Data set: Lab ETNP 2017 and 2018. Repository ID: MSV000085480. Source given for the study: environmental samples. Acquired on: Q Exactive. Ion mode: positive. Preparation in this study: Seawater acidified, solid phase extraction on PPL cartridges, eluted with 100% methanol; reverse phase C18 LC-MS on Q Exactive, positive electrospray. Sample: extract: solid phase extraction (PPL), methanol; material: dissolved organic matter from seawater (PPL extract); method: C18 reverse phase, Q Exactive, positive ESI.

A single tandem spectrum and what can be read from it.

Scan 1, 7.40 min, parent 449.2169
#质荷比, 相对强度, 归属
81.0700, 73, C6H9+
157.1011, 63, C12H13+
173.0961, 75, C12H13O+
199.1119, 70, C14H15O+
211.1122, 62, C15H15O+
239.1428, 64, C17H19O+
339.1581, 75, C21H23O4+
385.2008, 100, C23H29O5+ (loss of CH2O2 + H2O)
413.1967, 71, C24H29O6+ (loss of 2 H2O)
431.2067, 97, C24H31O7+ (loss of H2O)

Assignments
1 (449.2169): Likely formula C24H32O8 ([M+H]+, ion C24H33O8+). Estimated probability 0.85.
